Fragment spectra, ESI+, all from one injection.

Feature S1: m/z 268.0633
101.060 (100) = C5H9O2+ / 204.047 (74) = C11H10NOS+ (loss of CH2O2 + H2O) / 162.037 (69) = C9H8NS+ / 208.042 (65) = C10H10NO2S+ (loss of C2H4O2) / 154.047 (50) / 176.070 (44) = C10H10NO2+ (loss of C2H4O2S) / 268.062 (35) = precursor / 136.062 (34) / 121.010 (32) = C7H5S+ / 250.106 (29)
Best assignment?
The ion is C12H14NO4S+. Retention time: 2.5 min.

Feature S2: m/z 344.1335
280.117 (100) = C14H18NO5+ (loss of CH2O2 + H2O) / 302.122 (81) = C13H20NO7+ (loss of C2H2O) / 326.123 (71) = C15H20NO7+ (loss of H2O) / 284.112 (62) = C13H18NO6+ (loss of C2H4O2) / 226.070 (57) = C10H12NO5+ / 344.133 (55) = precursor / 298.128 (43) = C14H20NO6+ (loss of CH2O2) / 150.091 (37) = C9H12NO+ / 137.060 (36) = C8H9O2+ / 154.086 (29) = C8H12NO2+
What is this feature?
Likely formula C15H21NO8 ([M+H]+, ion C15H22NO8+). Retention time: 2.5 min.

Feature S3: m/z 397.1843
181.086 (100) = C10H13O3+ / 115.075 (71) = C6H11O2+ / 69.070 (40) = C5H9+ / 97.065 (30) = C6H9O+ / 199.096 (26) = C10H15O4+ / 85.065 (25) = C5H9O+ / 81.033 (24) = C5H5O+ / 55.054 (21) = C4H7+ / 79.054 (19) = C6H7+ / 163.075 (16) = C10H11O2+
Best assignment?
The ion is C20H29O8+. Retention time: 2.6 min.

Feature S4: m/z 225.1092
225.109 (100) = precursor / 163.109 (40) = C9H16NaO+ (loss of CH2O3) / 163.072 (18) = C8H12NaO2+ (loss of C2H6O2) / 207.099 (15) = C10H16NaO3+ (loss of H2O) / 165.102 (13) / 147.091 (11) / 165.090 (6) = C10H13O2+ (loss of H5NaO2) / 207.065 (5) / 81.070 (4) = C6H9+ / 119.085 (4) = C9H11+
Which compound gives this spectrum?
Likely formula C10H18O4 ([M+Na]+, ion C10H18NaO4+). Retention time: 2.6 min.

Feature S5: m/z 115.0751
69.070 (100) = C5H9+ (loss of CH2O2) / 57.070 (86) = C4H9+ (loss of C2H2O2) / 79.054 (60) = C6H7+ (loss of 2 H2O) / 97.065 (49) = C6H9O+ (loss of H2O) / 115.075 (48) = precursor / 67.054 (15) = C5H7+ (loss of CH4O2) / 55.054 (11) = C4H7+ (loss of C2H4O2) / 71.049 (7) = C4H7O+ (loss of C2H4O) / 55.018 (7) = C3H3O+ (loss of C3H8O) / 70.073 (4)
What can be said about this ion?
The ion is C6H11O2+. Retention time: 2.6 min.

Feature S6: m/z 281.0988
281.099 (100) = precursor / 249.073 (41) = C11H14NaO5+ (loss of CH4O) / 69.070 (7) = C5H9+ / 83.085 (7) = C6H11+ / 97.101 (7) = C7H13+ / 221.078 (7) = C10H14NaO4+ (loss of C2H4O2) / 95.085 (6) = C7H11+ / 81.070 (6) = C6H9+ / 245.226 (5) / 109.101 (4) = C8H13+
Which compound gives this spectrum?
Likely formula C12H18O6 ([M+Na]+, ion C12H18NaO6+). Retention time: 2.6 min.

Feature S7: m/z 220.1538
149.096 (100) = C10H13O+ (loss of H9NO3) / 107.085 (71) = C8H11+ / 123.117 (71) = C9H15+ (loss of CH7NO4) / 81.070 (68) = C6H9+ / 167.106 (56) = C10H15O2+ (loss of 2 H2O + NH3) / 121.101 (31) = C9H13+ (loss of CH9NO4) / 79.054 (20) = C6H7+ / 67.054 (19) = C5H7+ / 141.091 (18) = C8H13O2+ (loss of C2H9NO2) / 123.080 (18) = C8H11O+ (loss of C2H11NO3)
Best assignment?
Likely formula C10H18O4 ([M+NH4]+, ion C10H22NO4+). Retention time: 2.6 min.

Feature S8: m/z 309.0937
309.094 (100) = precursor / 249.073 (66) = C11H14NaO5+ (loss of C2H4O2) / 217.047 (18) = C10H10NaO4+ (loss of C3H8O3) / 98.096 (18) / 277.067 (9) = C12H14NaO6+ (loss of CH4O) / 151.039 (9) = C8H7O3+ / 221.078 (6) = C10H14NaO4+ (loss of C3H4O3) / 250.076 (5) / 97.065 (3) = C6H9O+ / 123.044 (3) = C7H7O2+
Best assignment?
Likely formula C13H18O7 ([M+Na]+, ion C13H18NaO7+). Retention time: 2.7 min.

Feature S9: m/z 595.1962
309.094 (100) = C13H18NaO7+ / 249.072 (27) = C11H14NaO5+ / 310.097 (8) / 217.047 (6) = C10H10NaO4+ / 432.192 (5) / 277.067 (4)
What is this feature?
The ion is C26H36NaO14+. Retention time: 2.8 min.

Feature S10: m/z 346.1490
111.044 (100) = C6H7O2+ / 107.049 (94) = C7H7O+ / 95.049 (66) = C6H7O+ / 274.020 (58) / 135.044 (39) = C8H7O2+ / 244.096 (34) = C14H14NO3+ / 123.044 (33) = C7H7O2+ / 69.033 (32) = C4H5O+ / 119.049 (32) = C8H7O+ / 79.054 (30) = C6H7+
What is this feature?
The ion is C15H24NO8+. Retention time: 2.8 min.

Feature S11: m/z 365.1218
97.028 (100) = C5H5O2+ / 195.065 (85) = C10H11O4+ / 365.122 (77) = precursor / 177.054 (64) = C10H9O3+ / 347.111 (30) = C18H19O7+ (loss of H2O) / 135.007 (29) / 251.090 (25) = C13H15O5+ / 233.080 (23) = C13H13O4+ / 151.039 (21) = C8H7O3+ / 207.065 (19) = C11H11O4+
What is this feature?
Best ion formula, uncertain: C18H21O8+. Retention time: 3.1 min.

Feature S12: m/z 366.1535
151.039 (100) = C8H7O3+ / 321.096 (85) = C16H17O7+ (loss of C2H7N) / 97.028 (62) = C5H5O2+ / 207.064 (46) = C11H11O4+ / 303.086 (29) = C16H15O6+ (loss of C2H9NO) / 165.054 (18) = C9H9O3+ / 177.053 (14) = C10H9O3+ / 285.075 (13) = C16H13O5+ (loss of C2H11NO2) / 236.089 (13) / 322.100 (11)
What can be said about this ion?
Likely formula C18H20O7 ([M+NH4]+, ion C18H24NO7+). Retention time: 3.1 min.

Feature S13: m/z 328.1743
168.138 (100) = C10H18NO+ / 214.143 (96) = C11H20NO3+ / 88.039 (36) = C3H6NO2+ / 328.174 (25) = precursor / 158.081 (18) = C7H12NO3+ / 186.148 (17) = C10H20NO2+ / 224.037 (14) / 144.102 (14) = C7H14NO2+ / 126.091 (13) = C7H12NO+ / 282.169 (13) = C15H24NO4+ (loss of CH2O2)
Identity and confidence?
Likely formula C16H25NO6 ([M+H]+, ion C16H26NO6+). Retention time: 3.2 min.

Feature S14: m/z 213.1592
213.159 (100) = precursor / 100.112 (73) = C6H14N+ / 185.164 (21) = C10H21N2O+ (loss of CO) / 86.060 (12) = C4H8NO+ / 172.096 (9) / 126.127 (7) = C8H16N+ (loss of C3H5NO2) / 58.065 (7) = C3H8N+ / 156.089 (4) / 154.122 (4) = C9H16NO+ (loss of C2H5NO) / 101.115 (3)
What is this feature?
Likely formula C11H20N2O2 ([M+H]+, ion C11H21N2O2+). Class: Carboxylic acids and derivatives. Retention time: 3.2 min.

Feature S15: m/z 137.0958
81.033 (100) = C5H5O+ (loss of C4H8) / 137.096 (94) = precursor / 119.049 (50) / 67.054 (50) = C5H7+ (loss of C4H6O) / 91.054 (48) = C7H7+ (loss of C2H6O) / 119.085 (35) = C9H11+ (loss of H2O) / 109.101 (22) = C8H13+ (loss of CO) / 79.054 (21) = C6H7+ (loss of C3H6O) / 93.070 (20) = C7H9+ (loss of C2H4O) / 53.039 (20) = C4H5+ (loss of C5H8O)
Which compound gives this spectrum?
The ion is C9H13O+. Retention time: 3.3 min.

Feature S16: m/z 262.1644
227.127 (100) = C12H19O4+ (loss of H2O + NH3) / 149.096 (92) = C10H13O+ / 107.085 (84) = C8H11+ / 167.106 (51) = C10H15O2+ (loss of C2H9NO3) / 147.080 (17) = C10H11O+ / 239.058 (14) / 121.101 (13) = C9H13+ / 119.085 (12) = C9H11+ / 105.070 (11) = C8H9+ / 79.055 (10)
Which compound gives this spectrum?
Likely formula C12H20O5 ([M+NH4]+, ion C12H24NO5+). Retention time: 3.3 min.

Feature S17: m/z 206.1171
147.080 (100) = C10H11O+ (loss of C2H5NO) / 119.085 (74) = C9H11+ (loss of C3H5NO2) / 105.070 (69) = C8H9+ / 122.096 (62) = C8H12N+ (loss of C4H4O2) / 165.091 (60) = C10H13O2+ (loss of C2H3N) / 164.107 (53) = C10H14NO+ (loss of C2H2O) / 91.054 (29) = C7H7+ / 206.117 (23) = precursor / 188.034 (20) / 81.070 (12) = C6H9+
What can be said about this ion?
The ion is C12H16NO2+. Retention time: 3.3 min.

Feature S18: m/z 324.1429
218.117 (100) = C13H16NO2+ / 278.138 (92) = C15H20NO4+ (loss of CH2O2) / 264.122 (80) = C14H18NO4+ (loss of C2H4O2) / 190.122 (71) = C12H16NO+ / 236.127 (69) = C13H18NO3+ (loss of C3H4O3) / 232.132 (69) = C14H18NO2+ (loss of C2H4O4) / 260.128 (68) = C15H18NO3+ (loss of CH2O2 + H2O) / 246.112 (53) = C14H16NO3+ (loss of C2H6O3) / 172.112 (47) = C12H14N+ / 174.127 (45) = C12H16N+
Identity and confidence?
Likely formula C16H21NO6 ([M+H]+, ion C16H22NO6+). Retention time: 3.5 min.

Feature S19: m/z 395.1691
81.070 (100) = C6H9+ / 99.080 (90) = C6H11O+ / 377.158 (88) = C20H25O7+ (loss of H2O) / 97.028 (85) = C5H5O2+ / 189.090 (44) = C12H13O2+ / 359.148 (38) = C20H23O6+ (loss of 2 H2O) / 263.127 (28) = C15H19O4+ / 207.101 (24) = C12H15O3+ / 245.117 (21) = C15H17O3+ / 341.137 (19) = C20H21O5+ (loss of 3 H2O)
Best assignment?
Likely formula C20H26O8 ([M+H]+, ion C20H27O8+). Retention time: 3.5 min.

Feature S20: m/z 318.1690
204.138 (100) = C13H18NO+ / 105.070 (83) = C8H9+ / 318.169 (56) = precursor / 134.096 (21) = C9H12N+ / 163.072 (17) / 222.148 (8) = C13H20NO2+ (loss of C5H4O2) / 97.028 (8) = C5H5O2+ / 205.141 (8) / 225.109 (7) / 186.091 (6) = C12H12NO+
Annotation?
The ion is C18H24NO4+. Retention time: 3.5 min.

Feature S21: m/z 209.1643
209.164 (100) = precursor / 165.138 (48) = C10H17N2+ (loss of C2H4O) / 191.154 (34) = C12H19N2+ (loss of H2O) / 166.142 (2) / 192.157 (2) / 152.130 (1) / 163.122 (1)
What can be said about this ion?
Likely formula C12H20N2O ([M+H]+, ion C12H21N2O+). Retention time: 3.5 min.

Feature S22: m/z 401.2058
401.205 (100) = precursor / 207.149 (13) = C12H19N2O+ / 206.141 (9) = C12H18N2O+• / 121.028 (7) = C7H5O2+ / 86.096 (6) = C5H12N+ / 163.038 (5) = C9H7O3+ / 341.185 (3) = C20H25N2O3+ (loss of C2H4O2) / 247.128 (3) = C10H19N2O5+ / 323.174 (3) = C20H23N2O2+ (loss of C2H6O3) / 189.138 (3) = C12H17N2+
What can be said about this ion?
Likely formula C22H28N2O5 ([M+H]+, ion C22H29N2O5+). Retention time: 3.6 min.

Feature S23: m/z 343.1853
114.055 (100) = C5H8NO2+ / 230.138 (17) = C11H20NO4+ / 116.070 (16) = C5H10NO2+ / 72.044 (12) = C3H6NO+ / 228.123 (11) = C11H18NO4+ / 70.065 (11) = C4H8N+ / 212.128 (6) = C11H18NO3+ / 184.133 (3) / 257.062 (3) / 115.058 (3)
Which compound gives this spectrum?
Likely formula C16H26N2O6 ([M+H]+, ion C16H27N2O6+). Retention time: 3.6 min.

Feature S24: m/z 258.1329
121.064 (100) = C8H9O+ / 163.075 (79) = C10H11O2+ (loss of C2H9NO3) / 181.085 (37) = C10H13O3+ (loss of C2H7NO2) / 135.080 (21) = C9H11O+ / 93.070 (19) = C7H9+ / 145.064 (10) = C10H9O+ / 123.044 (7) = C7H7O2+ / 117.070 (7) = C9H9+ / 72.081 (6) / 86.096 (6)
Identity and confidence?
Likely formula C12H16O5 ([M+NH4]+, ion C12H20NO5+). Retention time: 3.6 min.

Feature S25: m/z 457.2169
298.127 (100) = C14H20NO6+ / 457.216 (29) = precursor / 439.206 (25) = C21H31N2O8+ (loss of H2O) / 415.207 (22) = C19H31N2O8+ (loss of C2H2O) / 393.201 (20) = C20H29N2O6+ (loss of CH2O2 + H2O) / 154.086 (18) = C8H12NO2+ / 153.054 (14) = C8H9O3+ / 86.096 (13) = C5H12N+ / 397.197 (12) = C19H29N2O7+ (loss of C2H4O2) / 327.154 (10) = C15H23N2O6+
Which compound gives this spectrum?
Likely formula C21H32N2O9 ([M+H]+, ion C21H33N2O9+). Class: Carboxylic acids and derivatives. Retention time: 3.6 min.

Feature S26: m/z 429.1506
205.047 (100) = C9H10NaO4+ / 429.152 (63) = precursor / 173.020 (52) = C8H6NaO3+ / 202.060 (31) = C10H11NaO3+• / 397.125 (10) = C20H22NaO7+ (loss of CH4O) / 177.052 (7) = C8H10NaO3+ / 206.050 (7) / 214.107 (6) / 191.031 (5) = C8H8NaO4+ / 216.123 (4)
What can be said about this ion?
Likely formula C21H26O8 ([M+Na]+, ion C21H26NaO8+). Retention time: 3.7 min.

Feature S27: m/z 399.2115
240.122 (100) = C12H18NO4+ / 399.213 (41) = precursor / 357.201 (41) = C17H29N2O6+ (loss of C2H2O) / 335.195 (39) = C18H27N2O4+ (loss of CH2O2 + H2O) / 381.201 (36) = C19H29N2O6+ (loss of H2O) / 198.112 (20) = C10H16NO3+ / 339.190 (20) = C17H27N2O5+ (loss of C2H4O2) / 154.086 (15) = C8H12NO2+ / 269.149 (14) = C13H21N2O4+ / 321.180 (13) = C17H25N2O4+ (loss of C2H6O3)
Best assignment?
Likely formula C19H30N2O7 ([M+H]+, ion C19H31N2O7+). Retention time: 3.7 min.

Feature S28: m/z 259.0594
259.059 (100) = precursor / 224.047 (51) = C14H8O3+• / 198.068 (46) = C13H10O2+• / 216.078 (23) / 134.096 (21) / 116.026 (14) / 242.057 (11) = C14H10O4+• / 101.059 (10) / 183.101 (10) / 231.064 (9) = C13H11O4+ (loss of CO)
Annotation?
The ion is C14H11O5+. Retention time: 3.7 min.
Ranked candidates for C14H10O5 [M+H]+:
0.19 Cc1c2cc(O)c(=O)cc-2oc2cc(O)c(O)cc12
0.03 Biatriosporin D, COc1cc(O)c2c(c1)-c1oc(C)cc1C(=O)C2=O
0.78 not listed

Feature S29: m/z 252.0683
252.068 (100) = precursor / 206.063 (78) = C11H12NOS+ (loss of CH2O2) / 130.065 (67) = C9H8N+ / 173.083 (41) = C11H11NO+• / 210.058 (23) = C10H12NO2S+ (loss of C2H2O) / 164.052 (17) = C9H10NS+ (loss of C3H4O3) / 212.127 (17) / 195.034 (12) = C9H9NO2S+• / 206.116 (10) / 138.037 (8) = C7H8NS+
Best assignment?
The ion is C12H14NO3S+. Retention time: 3.8 min.

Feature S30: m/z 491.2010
316.153 (100) = C18H22NO4+ / 298.126 (95) / 473.190 (57) = C24H29N2O8+ (loss of H2O) / 427.185 (52) = C23H27N2O6+ (loss of CH2O2 + H2O) / 449.191 (44) = C22H29N2O8+ (loss of C2H2O) / 491.200 (42) = precursor / 154.086 (32) = C8H12NO2+ / 431.181 (28) = C22H27N2O7+ (loss of C2H4O2) / 120.080 (25) = C8H10N+ / 274.143 (25) = C16H20NO3+
Which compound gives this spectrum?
Best ion formula, uncertain: C24H31N2O9+. Retention time: 3.8 min.

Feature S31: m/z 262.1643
107.085 (100) = C8H11+ / 149.096 (60) = C10H13O+ / 167.106 (33) = C10H15O2+ (loss of C2H9NO3) / 121.101 (19) = C9H13+ / 79.054 (17) = C6H7+ / 125.083 (14) / 93.070 (11) = C7H9+ / 105.070 (9) = C8H9+ / 81.070 (9) = C6H9+ / 131.085 (9) = C10H11+
Best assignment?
Likely formula C12H20O5 ([M+NH4]+, ion C12H24NO5+). Retention time: 3.9 min.

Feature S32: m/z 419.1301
193.047 (100) = C8H10NaO4+ / 119.085 (67) = C9H11+ / 419.128 (58) = precursor / 124.039 (46) / 249.073 (27) = C11H14NaO5+ / 97.028 (25) = C5H5O2+ / 220.060 (20) / 141.066 (14) / 363.112 (9) / 402.153 (7)
What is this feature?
Likely formula C19H24O9 ([M+Na]+, ion C19H24NaO9+). Retention time: 3.9 min.

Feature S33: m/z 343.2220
70.065 (100) = C4H8N+ / 184.133 (58) = C10H18NO2+ / 212.127 (26) = C11H18NO3+ / 229.154 (7) = C11H21N2O3+ / 185.136 (4) / 71.068 (2) / 213.131 (2)
What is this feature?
Likely formula C17H30N2O5 ([M+H]+, ion C17H31N2O5+). Class: Carboxylic acids and derivatives. Retention time: 4.0 min.

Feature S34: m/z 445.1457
123.080 (100) = C8H11O+ / 445.145 (84) = precursor / 249.073 (73) = C11H14NaO5+ / 219.062 (42) = C10H12NaO4+ / 72.081 (17) / 86.096 (9) / 161.020 (7) = C7H6NaO3+ / 250.076 (5) / 217.046 (5) = C10H10NaO4+ / 95.049 (5) = C6H7O+
Annotation?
Likely formula C21H26O9 ([M+Na]+, ion C21H26NaO9+). Retention time: 4.0 min.

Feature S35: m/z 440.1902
177.054 (100) = C10H9O3+ / 153.054 (71) = C8H9O3+ / 93.070 (64) = C7H9+ / 119.049 (62) = C8H7O+ / 95.049 (57) = C6H7O+ / 121.028 (55) = C7H5O2+ / 123.080 (52) = C8H11O+ / 107.085 (52) = C8H11+ / 95.085 (44) = C7H11+ / 105.070 (41) = C8H9+
Annotation?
The ion is C21H30NO9+. Retention time: 4.0 min.

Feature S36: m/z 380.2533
100.112 (100) = C6H14N+ / 140.070 (83) = C7H10NO2+ / 112.075 (36) = C6H10NO+ / 225.159 (11) = C12H21N2O2+ / 380.253 (8) = precursor / 70.065 (7) = C4H8N+ / 253.154 (5) = C13H21N2O3+ / 141.074 (3) / 101.115 (3) / 69.070 (2)
What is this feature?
The ion is C20H34N3O4+. Retention time: 4.0 min.

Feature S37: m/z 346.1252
177.088 (100) = C9H14NaO2+ / 346.125 (64) = precursor / 168.063 (59) = C6H11NNaO3+ / 207.098 (51) = C10H16NaO3+ / 163.072 (50) = C8H12NaO2+ / 219.062 (44) = C10H12NaO4+ / 186.112 (13) = C9H16NO3+ / 178.092 (11) / 208.102 (7) / 239.124 (7)
Annotation?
Likely formula C16H21NO6 ([M+Na]+, ion C16H21NNaO6+). Retention time: 4.1 min.

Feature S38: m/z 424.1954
153.054 (100) = C8H9O3+ / 86.096 (75) = C5H12N+ / 198.112 (52) = C10H16NO3+ / 282.169 (42) = C15H24NO4+ / 212.128 (35) = C11H18NO3+ / 392.169 (28) = C20H26NO7+ (loss of CH4O) / 314.138 (27) = C18H20NO4+ / 177.054 (26) = C10H9O3+ / 184.133 (22) = C10H18NO2+ / 236.128 (22) = C13H18NO3+
Annotation?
The ion is C21H30NO8+. Retention time: 4.1 min.

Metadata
Species: Alternaria
Acquired on: Q Exactive
Preparation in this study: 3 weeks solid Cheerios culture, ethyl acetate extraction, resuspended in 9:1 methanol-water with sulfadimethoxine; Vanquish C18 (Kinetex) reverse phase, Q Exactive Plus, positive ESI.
Extract: ethyl acetate
Method: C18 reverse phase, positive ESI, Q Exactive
Time: 3 weeks
Material: fungal culture extract
Dataset: Chemical and Genetic Fungal Diversity
